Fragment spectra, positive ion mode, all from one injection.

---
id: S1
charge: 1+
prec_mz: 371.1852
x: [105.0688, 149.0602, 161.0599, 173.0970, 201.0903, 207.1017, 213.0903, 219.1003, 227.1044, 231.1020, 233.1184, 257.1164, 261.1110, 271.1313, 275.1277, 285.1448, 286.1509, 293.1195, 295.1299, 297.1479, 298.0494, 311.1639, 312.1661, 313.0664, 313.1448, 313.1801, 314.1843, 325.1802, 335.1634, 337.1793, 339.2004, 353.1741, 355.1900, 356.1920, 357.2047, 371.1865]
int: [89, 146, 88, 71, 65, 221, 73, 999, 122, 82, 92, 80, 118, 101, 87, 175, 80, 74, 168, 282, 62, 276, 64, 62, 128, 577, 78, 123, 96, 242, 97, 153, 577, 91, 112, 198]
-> Ion formula C22H27O5+; adduct and structure open. Eluted at 6.9 min.
Annotated peaks: 371.1865: C22H27O5+ (precursor); 353.1741: C22H25O4+ (loss of H2O); 335.1634: C22H23O3+ (loss of 2 H2O); 325.1802: C21H25O3+ (loss of CH2O2); 313.1801: C20H25O3+ (loss of C2H2O2); 311.1639: C20H23O3+ (loss of C2H4O2); 297.1479: C19H21O3+ (loss of C3H6O2); 295.1299: C19H19O3+ (loss of C3H8O2); 285.1448: C18H21O3+ (loss of C4H6O2); 275.1277: C16H19O4+ (loss of C6H8O); 271.1313: C17H19O3+; 261.1110: C15H17O4+; 257.1164: C16H17O3+; 231.1020: C14H15O3+; 227.1044: C15H15O2+; 219.1003: C13H15O3+; 213.0903: C14H13O2+; 207.1017: C12H15O3+; 201.0903: C13H13O2+; 161.0599: C10H9O2+; 105.0688: C8H9+

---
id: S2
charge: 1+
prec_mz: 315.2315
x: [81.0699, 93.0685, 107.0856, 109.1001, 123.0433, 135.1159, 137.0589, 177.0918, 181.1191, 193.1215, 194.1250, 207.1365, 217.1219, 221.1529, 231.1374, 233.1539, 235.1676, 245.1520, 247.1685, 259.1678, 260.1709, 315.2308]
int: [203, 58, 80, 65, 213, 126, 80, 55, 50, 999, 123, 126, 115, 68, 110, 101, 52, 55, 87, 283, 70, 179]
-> Ion formula C21H31O2+; adduct and structure open. Eluted at 7.1 min.
Annotated peaks: 315.2308: C21H31O2+ (precursor); 259.1678: C17H23O2+ (loss of C4H8); 247.1685: C16H23O2+ (loss of C5H8); 245.1520: C16H21O2+ (loss of C5H10); 235.1676: C15H23O2+ (loss of C6H8); 233.1539: C15H21O2+ (loss of C6H10); 231.1374: C15H19O2+ (loss of C6H12); 221.1529: C14H21O2+ (loss of C7H10); 217.1219: C14H17O2+ (loss of C7H14); 207.1365: C13H19O2+; 193.1215: C12H17O2+; 137.0589: C8H9O2+; 135.1159: C10H15+; 123.0433: C7H7O2+; 109.1001: C8H13+; 107.0856: C8H11+; 93.0685: C7H9+; 81.0699: C6H9+

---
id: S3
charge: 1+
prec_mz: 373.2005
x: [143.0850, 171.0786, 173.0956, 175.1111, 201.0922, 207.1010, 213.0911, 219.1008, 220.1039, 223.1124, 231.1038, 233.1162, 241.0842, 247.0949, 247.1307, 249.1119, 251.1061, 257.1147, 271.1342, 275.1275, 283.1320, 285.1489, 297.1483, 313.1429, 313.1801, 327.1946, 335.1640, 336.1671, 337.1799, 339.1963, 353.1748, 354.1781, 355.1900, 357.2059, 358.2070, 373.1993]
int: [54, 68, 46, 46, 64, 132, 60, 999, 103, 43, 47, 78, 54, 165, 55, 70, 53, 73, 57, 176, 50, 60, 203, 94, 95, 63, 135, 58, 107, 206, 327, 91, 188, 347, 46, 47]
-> Ion formula C22H29O5+; adduct and structure open. Eluted at 6.3 min.
Annotated peaks: 373.1993: C22H29O5+ (precursor); 355.1900: C22H27O4+ (loss of H2O); 337.1799: C22H25O3+ (loss of 2 H2O); 327.1946: C21H27O3+ (loss of CH2O2); 313.1801: C20H25O3+ (loss of C2H4O2); 313.1429: C19H21O4+ (loss of C3H8O); 297.1483: C19H21O3+ (loss of C3H8O2); 285.1489: C18H21O3+ (loss of C4H8O2); 283.1320: C18H19O3+ (loss of C4H10O2); 275.1275: C16H19O4+ (loss of C6H10O); 257.1147: C16H17O3+; 249.1119: C14H17O4+; 247.1307: C15H19O3+; 247.0949: C14H15O4+; 241.0842: C15H13O3+; 233.1162: C14H17O3+; 219.1008: C13H15O3+; 213.0911: C14H13O2+; 207.1010: C12H15O3+; 175.1111: C12H15O+; 173.0956: C12H13O+; 171.0786: C12H11O+; 143.0850: C11H11+

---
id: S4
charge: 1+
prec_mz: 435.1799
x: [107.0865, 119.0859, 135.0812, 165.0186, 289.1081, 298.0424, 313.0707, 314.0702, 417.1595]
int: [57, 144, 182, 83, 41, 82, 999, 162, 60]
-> Ion formula C26H27O6+; adduct and structure open. Another ion of the same compound would help confirm this. Eluted at 6.3 min.
Annotated peaks: 313.0707: C17H13O6+; 119.0859: C9H11+

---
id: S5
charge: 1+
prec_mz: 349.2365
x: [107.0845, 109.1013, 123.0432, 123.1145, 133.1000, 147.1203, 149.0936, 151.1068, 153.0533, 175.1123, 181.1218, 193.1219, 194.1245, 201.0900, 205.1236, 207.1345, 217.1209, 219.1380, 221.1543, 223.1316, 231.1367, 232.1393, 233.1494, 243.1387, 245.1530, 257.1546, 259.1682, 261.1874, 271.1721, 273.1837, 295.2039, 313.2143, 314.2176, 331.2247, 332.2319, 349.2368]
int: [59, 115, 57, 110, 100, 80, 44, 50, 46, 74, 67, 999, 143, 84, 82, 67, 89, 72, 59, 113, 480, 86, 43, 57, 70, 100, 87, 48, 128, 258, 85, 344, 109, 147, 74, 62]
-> Ion C21H33O4+, likely [M+H]+ of C21H32O4; structure open. Eluted at 6.4 min.
Structure candidates for C21H32O4 [M+H]+, most likely first: 26% Cannabiripsol, CCCCCc1cc(O)c2c(c1)OC(C)(C)C1CCC(C)(O)C(O)C21; 6% CCCCCc1cc(O)c2c(c1)OC(C)(CCC(O)C(C)(C)O)C=C2; 68% not listed
Annotated peaks: 349.2368: C21H33O4+ (precursor); 331.2247: C21H31O3+ (loss of H2O); 313.2143: C21H29O2+ (loss of 2 H2O); 295.2039: C21H27O+ (loss of 3 H2O); 273.1837: C18H25O2+ (loss of C3H8O2); 259.1682: C17H23O2+ (loss of C4H10O2); 245.1530: C16H21O2+; 231.1367: C15H19O2+; 223.1316: C13H19O3+; 219.1380: C14H19O2+; 217.1209: C14H17O2+; 193.1219: C12H17O2+; 181.1218: C11H17O2+; 153.0533: C8H9O3+; 133.1000: C10H13+; 123.0432: C7H7O2+; 109.1013: C8H13+; 107.0845: C8H11+

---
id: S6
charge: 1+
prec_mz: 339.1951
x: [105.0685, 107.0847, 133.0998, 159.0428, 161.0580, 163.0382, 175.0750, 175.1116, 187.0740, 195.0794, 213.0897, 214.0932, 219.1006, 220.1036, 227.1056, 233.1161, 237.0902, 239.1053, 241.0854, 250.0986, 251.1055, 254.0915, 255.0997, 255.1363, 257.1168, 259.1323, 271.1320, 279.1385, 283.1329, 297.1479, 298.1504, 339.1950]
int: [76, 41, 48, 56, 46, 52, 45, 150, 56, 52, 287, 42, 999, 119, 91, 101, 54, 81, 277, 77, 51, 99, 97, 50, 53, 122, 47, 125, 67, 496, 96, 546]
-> Ion formula C22H27O3+; adduct and structure open. Eluted at 6.6 min.
Annotated peaks: 339.1950: C22H27O3+ (precursor); 297.1479: C19H21O3+ (loss of C3H6); 283.1329: C18H19O3+ (loss of C4H8); 279.1385: C19H19O2+ (loss of C3H8O); 271.1320: C17H19O3+ (loss of C5H8); 259.1323: C16H19O3+ (loss of C6H8); 257.1168: C16H17O3+ (loss of C6H10); 255.1363: C17H19O2+ (loss of C5H8O); 255.0997: C16H15O3+ (loss of C6H12); 251.1055: C17H15O2+ (loss of C5H12O); 241.0854: C15H13O3+ (loss of C7H14); 239.1053: C16H15O2+; 237.0902: C16H13O2+; 233.1161: C14H17O3+; 227.1056: C15H15O2+; 219.1006: C13H15O3+; 213.0897: C14H13O2+; 195.0794: C14H11O+; 187.0740: C12H11O2+; 175.1116: C12H15O+; 175.0750: C11H11O2+; 163.0382: C9H7O3+; 161.0580: C10H9O2+; 159.0428: C10H7O2+; 133.0998: C10H13+; 107.0847: C8H11+; 105.0685: C8H9+

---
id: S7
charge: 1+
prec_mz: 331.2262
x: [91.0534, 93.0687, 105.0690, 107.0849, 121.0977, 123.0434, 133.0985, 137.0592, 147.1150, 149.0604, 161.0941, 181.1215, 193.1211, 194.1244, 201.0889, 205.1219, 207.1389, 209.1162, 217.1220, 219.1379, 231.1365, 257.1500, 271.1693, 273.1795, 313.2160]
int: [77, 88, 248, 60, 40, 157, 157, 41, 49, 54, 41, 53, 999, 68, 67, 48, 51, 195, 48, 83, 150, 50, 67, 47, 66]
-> Ion formula C21H31O3+; adduct and structure open. Eluted at 6.9 min.
Annotated peaks: 313.2160: C21H29O2+ (loss of H2O); 271.1693: C18H23O2+ (loss of C3H8O); 231.1365: C15H19O2+; 219.1379: C14H19O2+; 217.1220: C14H17O2+; 209.1162: C12H17O3+; 205.1219: C13H17O2+; 201.0889: C13H13O2+; 193.1211: C12H17O2+; 181.1215: C11H17O2+; 161.0941: C11H13O+; 147.1150: C11H15+; 137.0592: C8H9O2+; 123.0434: C7H7O2+; 107.0849: C8H11+; 105.0690: C8H9+; 93.0687: C7H9+; 91.0534: C7H7+

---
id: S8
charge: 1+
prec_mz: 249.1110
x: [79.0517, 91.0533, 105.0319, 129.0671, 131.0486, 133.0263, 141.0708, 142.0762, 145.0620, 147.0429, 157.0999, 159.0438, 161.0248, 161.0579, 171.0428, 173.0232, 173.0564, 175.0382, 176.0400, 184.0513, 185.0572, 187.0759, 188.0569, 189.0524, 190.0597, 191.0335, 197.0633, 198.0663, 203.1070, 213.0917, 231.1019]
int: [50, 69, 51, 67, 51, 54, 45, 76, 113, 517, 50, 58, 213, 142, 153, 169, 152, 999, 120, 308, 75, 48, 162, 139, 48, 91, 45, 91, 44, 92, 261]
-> Ion formula C14H17O4+; adduct and structure open. Eluted at 6.8 min.
Annotated peaks: 231.1019: C14H15O3+ (loss of H2O); 203.1070: C13H15O2+ (loss of CH2O2); 191.0335: C10H7O4+ (loss of C4H10); 189.0524: C11H9O3+ (loss of C3H8O); 184.0513: C12H8O2+•; 175.0382: C10H7O3+ (loss of C4H10O); 171.0428: C11H7O2+ (loss of C3H10O2); 161.0579: C10H9O2+ (loss of C4H8O2); 159.0438: C10H7O2+ (loss of C4H10O2); 157.0999: C12H13+ (loss of C2H4O4); 147.0429: C9H7O2+; 131.0486: C9H7O+; 105.0319: C7H5O+; 91.0533: C7H7+

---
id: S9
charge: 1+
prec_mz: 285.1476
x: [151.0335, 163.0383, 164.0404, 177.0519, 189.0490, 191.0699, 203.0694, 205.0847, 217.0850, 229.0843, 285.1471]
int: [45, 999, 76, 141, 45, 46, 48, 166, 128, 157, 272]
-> Ion formula C18H21O3+; adduct and structure open. Eluted at 6.7 min.
Annotated peaks: 285.1471: C18H21O3+ (precursor); 229.0843: C14H13O3+ (loss of C4H8); 217.0850: C13H13O3+ (loss of C5H8); 205.0847: C12H13O3+ (loss of C6H8); 203.0694: C12H11O3+ (loss of C6H10); 191.0699: C11H11O3+ (loss of C7H10); 163.0383: C9H7O3+

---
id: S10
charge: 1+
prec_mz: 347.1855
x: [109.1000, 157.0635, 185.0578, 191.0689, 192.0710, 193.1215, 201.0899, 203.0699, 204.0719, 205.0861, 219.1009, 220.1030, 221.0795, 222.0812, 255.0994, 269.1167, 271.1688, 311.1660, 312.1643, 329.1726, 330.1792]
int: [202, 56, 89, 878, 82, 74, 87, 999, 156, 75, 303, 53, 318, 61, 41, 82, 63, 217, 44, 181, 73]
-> Ion formula C20H27O5+; adduct and structure open. Eluted at 6.6 min.
Annotated peaks: 329.1726: C20H25O4+ (loss of H2O); 271.1688: C18H23O2+ (loss of C2H4O3); 269.1167: C17H17O3+ (loss of C3H10O2); 221.0795: C12H13O4+; 219.1009: C13H15O3+; 205.0861: C12H13O3+; 203.0699: C12H11O3+; 201.0899: C13H13O2+; 193.1215: C12H17O2+; 191.0689: C11H11O3+; 185.0578: C12H9O2+; 157.0635: C11H9O+; 109.1000: C8H13+

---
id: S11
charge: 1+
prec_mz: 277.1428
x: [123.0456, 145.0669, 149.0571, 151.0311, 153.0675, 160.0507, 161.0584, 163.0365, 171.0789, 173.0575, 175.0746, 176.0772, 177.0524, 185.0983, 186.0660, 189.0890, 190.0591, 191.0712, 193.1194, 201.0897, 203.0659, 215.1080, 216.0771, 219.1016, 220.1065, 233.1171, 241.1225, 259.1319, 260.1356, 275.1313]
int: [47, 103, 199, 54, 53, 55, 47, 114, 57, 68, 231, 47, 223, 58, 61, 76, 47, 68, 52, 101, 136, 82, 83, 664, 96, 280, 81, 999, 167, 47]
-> Ion formula C16H21O4+; adduct and structure open. Eluted at 6.6 min.
Annotated peaks: 259.1319: C16H19O3+ (loss of H2O); 241.1225: C16H17O2+ (loss of 2 H2O); 233.1171: C14H17O3+ (loss of C2H4O); 219.1016: C13H15O3+ (loss of C3H6O); 201.0897: C13H13O2+ (loss of C3H8O2); 189.0890: C12H13O2+ (loss of C4H8O2); 177.0524: C10H9O3+; 175.0746: C11H11O2+; 173.0575: C11H9O2+; 171.0789: C12H11O+; 161.0584: C10H9O2+

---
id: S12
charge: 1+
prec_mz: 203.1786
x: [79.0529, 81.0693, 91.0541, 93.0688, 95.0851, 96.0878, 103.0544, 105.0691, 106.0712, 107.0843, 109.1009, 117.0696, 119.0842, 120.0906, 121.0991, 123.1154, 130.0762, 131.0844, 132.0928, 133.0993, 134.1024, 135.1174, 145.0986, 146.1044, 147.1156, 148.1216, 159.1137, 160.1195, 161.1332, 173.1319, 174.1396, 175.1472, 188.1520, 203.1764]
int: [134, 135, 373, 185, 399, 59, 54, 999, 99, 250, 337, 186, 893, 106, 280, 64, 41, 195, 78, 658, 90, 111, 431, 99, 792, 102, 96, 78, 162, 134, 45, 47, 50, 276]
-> Ion formula C15H23+; adduct and structure open. Eluted at 7.1 min.
Annotated peaks: 203.1764: C15H23+ (precursor); 175.1472: C13H19+ (loss of C2H4); 173.1319: C13H17+ (loss of C2H6); 147.1156: C11H15+ (loss of C4H8); 133.0993: C10H13+ (loss of C5H10); 131.0844: C10H11+ (loss of C5H12); 123.1154: C9H15+ (loss of C6H8); 119.0842: C9H11+ (loss of C6H12); 117.0696: C9H9+ (loss of C6H14); 109.1009: C8H13+ (loss of C7H10); 107.0843: C8H11+ (loss of C7H12); 105.0691: C8H9+ (loss of C7H14); 103.0544: C8H7+; 95.0851: C7H11+; 93.0688: C7H9+; 91.0541: C7H7+; 81.0693: C6H9+; 79.0529: C6H7+

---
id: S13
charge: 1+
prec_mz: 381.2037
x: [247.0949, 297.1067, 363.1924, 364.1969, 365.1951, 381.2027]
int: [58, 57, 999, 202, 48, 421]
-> Ion C22H30NaO4+, likely [M+Na]+ of C22H30O4; structure open. Eluted at 6.9 min.
Structure candidates for C22H30O4 [M+Na]+, most likely first: 22% Cannabidiolic acid, C=C(C)C1CCC(C)=CC1c1c(O)cc(CCCCC)c(C(=O)O)c1O; 15% delta(9)-Tetrahydrocannabinolic acid, CCCCCc1cc2c(c(O)c1C(=O)O)C1C=C(C)CCC1C(C)(C)O2; 12% CCCCCc1cc(O)c2c(c1C(=O)O)OC(C)(CCC=C(C)C)C=C2; 11% Cannabichromenic acid, CCCCCc1cc2c(c(O)c1C(=O)O)C=CC(C)(CCC=C(C)C)O2; 6% CCCCCc1cc2c(c(O)c1C(=O)O)C1C3C(CCC3(C)O2)C1(C)C; 34% not listed
Annotated peaks: 381.2027: C22H30NaO4+ (precursor); 363.1924: C22H28NaO3+ (loss of H2O); 297.1067: C16H18NaO4+ (loss of C6H12); 247.0949: C14H15O4+

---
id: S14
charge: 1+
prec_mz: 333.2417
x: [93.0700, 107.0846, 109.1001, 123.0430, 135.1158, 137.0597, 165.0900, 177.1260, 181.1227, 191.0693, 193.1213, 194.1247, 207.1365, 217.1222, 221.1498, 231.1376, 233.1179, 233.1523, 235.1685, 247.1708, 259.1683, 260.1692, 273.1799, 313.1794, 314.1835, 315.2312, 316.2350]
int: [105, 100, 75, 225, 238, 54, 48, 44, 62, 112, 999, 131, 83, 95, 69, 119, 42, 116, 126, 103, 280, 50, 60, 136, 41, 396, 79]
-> Ion formula C21H33O3+; adduct and structure open. Eluted at 7.1 min.
Annotated peaks: 315.2312: C21H31O2+ (loss of H2O); 259.1683: C17H23O2+ (loss of C4H10O); 235.1685: C15H23O2+ (loss of C6H10O); 233.1523: C15H21O2+; 231.1376: C15H19O2+; 217.1222: C14H17O2+; 207.1365: C13H19O2+; 193.1213: C12H17O2+; 191.0693: C11H11O3+; 177.1260: C12H17O+; 165.0900: C10H13O2+; 137.0597: C8H9O2+; 135.1158: C10H15+; 123.0430: C7H7O2+; 109.1001: C8H13+; 107.0846: C8H11+; 93.0700: C7H9+

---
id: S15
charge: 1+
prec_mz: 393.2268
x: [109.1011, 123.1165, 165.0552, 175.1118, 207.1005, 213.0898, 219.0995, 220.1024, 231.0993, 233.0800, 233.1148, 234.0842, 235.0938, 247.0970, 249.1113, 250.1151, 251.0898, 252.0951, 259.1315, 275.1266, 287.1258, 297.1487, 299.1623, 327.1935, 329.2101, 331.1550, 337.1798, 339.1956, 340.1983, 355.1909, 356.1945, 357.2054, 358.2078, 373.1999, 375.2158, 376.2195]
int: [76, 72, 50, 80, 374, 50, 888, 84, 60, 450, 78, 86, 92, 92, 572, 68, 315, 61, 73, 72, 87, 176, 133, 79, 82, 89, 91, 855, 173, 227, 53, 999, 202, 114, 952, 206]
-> Ion formula C22H33O6+; adduct and structure open. Eluted at 6.5 min.
Annotated peaks: 375.2158: C22H31O5+ (loss of H2O); 357.2054: C22H29O4+ (loss of 2 H2O); 339.1956: C22H27O3+ (loss of 3 H2O); 329.2101: C21H29O3+ (loss of CH2O2 + H2O); 327.1935: C21H27O3+ (loss of CH6O3); 299.1623: C19H23O3+ (loss of C3H10O3); 297.1487: C19H21O3+ (loss of C3H12O3); 275.1266: C16H19O4+; 259.1315: C16H19O3+; 251.0898: C13H15O5+; 249.1113: C14H17O4+; 235.0938: C13H15O4+; 233.1148: C14H17O3+; 233.0800: C13H13O4+; 231.0993: C14H15O3+; 219.0995: C13H15O3+; 213.0898: C14H13O2+; 207.1005: C12H15O3+; 175.1118: C12H15O+; 123.1165: C9H15+; 109.1011: C8H13+

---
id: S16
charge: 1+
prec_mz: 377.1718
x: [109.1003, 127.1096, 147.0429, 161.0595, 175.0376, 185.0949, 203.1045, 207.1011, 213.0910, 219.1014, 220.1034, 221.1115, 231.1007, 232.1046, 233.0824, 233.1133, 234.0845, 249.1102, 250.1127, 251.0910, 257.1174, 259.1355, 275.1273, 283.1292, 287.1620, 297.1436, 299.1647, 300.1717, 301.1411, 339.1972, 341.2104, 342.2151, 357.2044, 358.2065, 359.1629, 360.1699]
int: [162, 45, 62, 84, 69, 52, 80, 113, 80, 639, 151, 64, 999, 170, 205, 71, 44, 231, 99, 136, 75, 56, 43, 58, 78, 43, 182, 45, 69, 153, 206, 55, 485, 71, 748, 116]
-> Ion formula C22H26NaO4+; adduct and structure open. Another ion of the same compound would help confirm this. Eluted at 6.8 min.
Annotated peaks: 360.1699: C22H25NaO3+•; 299.1647: C19H23O3+ (loss of C3H3NaO); 297.1436: C17H22NaO3+ (loss of C5H4O); 275.1273: C16H19O4+; 257.1174: C16H17O3+; 233.1133: C12H18NaO3+; 231.1007: C14H15O3+; 219.1014: C13H15O3+; 213.0910: C14H13O2+; 207.1011: C12H15O3+; 185.0949: C13H13O+; 175.0376: C10H7O3+; 161.0595: C10H9O2+; 147.0429: C9H7O2+; 109.1003: C8H13+

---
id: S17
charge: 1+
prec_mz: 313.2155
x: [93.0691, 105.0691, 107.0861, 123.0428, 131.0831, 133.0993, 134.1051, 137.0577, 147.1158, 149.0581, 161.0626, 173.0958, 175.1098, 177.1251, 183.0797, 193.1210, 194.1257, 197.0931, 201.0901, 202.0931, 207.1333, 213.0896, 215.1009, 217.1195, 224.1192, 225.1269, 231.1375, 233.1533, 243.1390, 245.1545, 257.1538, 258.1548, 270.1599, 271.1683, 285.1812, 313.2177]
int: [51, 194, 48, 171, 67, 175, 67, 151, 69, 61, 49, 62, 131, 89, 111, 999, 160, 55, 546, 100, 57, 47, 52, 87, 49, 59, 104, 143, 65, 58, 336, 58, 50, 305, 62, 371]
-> Ion formula C21H29O2+; adduct and structure open. Eluted at 6.7 min.
Annotated peaks: 313.2177: C21H29O2+ (precursor); 285.1812: C19H25O2+ (loss of C2H4); 271.1683: C18H23O2+ (loss of C3H6); 257.1538: C17H21O2+ (loss of C4H8); 233.1533: C15H21O2+ (loss of C6H8); 231.1375: C15H19O2+ (loss of C6H10); 225.1269: C16H17O+ (loss of C5H12O); 217.1195: C14H17O2+ (loss of C7H12); 213.0896: C14H13O2+; 201.0901: C13H13O2+; 193.1210: C12H17O2+; 183.0797: C13H11O+; 177.1251: C12H17O+; 175.1098: C12H15O+; 173.0958: C12H13O+; 149.0581: C9H9O2+; 147.1158: C11H15+; 137.0577: C8H9O2+; 133.0993: C10H13+; 123.0428: C7H7O2+; 107.0861: C8H11+; 105.0691: C8H9+; 93.0691: C7H9+

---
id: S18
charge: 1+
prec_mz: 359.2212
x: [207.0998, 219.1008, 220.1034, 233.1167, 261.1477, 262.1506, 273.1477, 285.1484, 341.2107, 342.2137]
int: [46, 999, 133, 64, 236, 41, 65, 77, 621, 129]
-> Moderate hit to Cannabidiolic acid, C=C(C)C1CCC(C)=CC1c1c(O)cc(CCCCC)c(C(=O)O)c1O; C22H30O4 as [M+H]+. The formula is firmer than the structure. Eluted at 6.7 min.
Annotated peaks: 341.2107: C22H29O3+ (loss of H2O); 285.1484: C18H21O3+ (loss of C4H10O); 273.1477: C17H21O3+ (loss of C5H10O); 261.1477: C16H21O3+ (loss of C6H10O); 233.1167: C14H17O3+; 219.1008: C13H15O3+; 207.0998: C12H15O3+

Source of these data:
Source given for the study: food metagenome
Mass spectrometer: maXis
Preparation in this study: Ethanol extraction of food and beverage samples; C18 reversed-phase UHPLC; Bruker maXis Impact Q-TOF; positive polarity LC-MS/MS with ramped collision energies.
This injection: extract: ethanol; material: food and beverage; method: C18 RP-UHPLC, Bruker maXis Impact Q-TOF, positive mode LC-MS/MS
Study: Global Foodomics dataset 3500
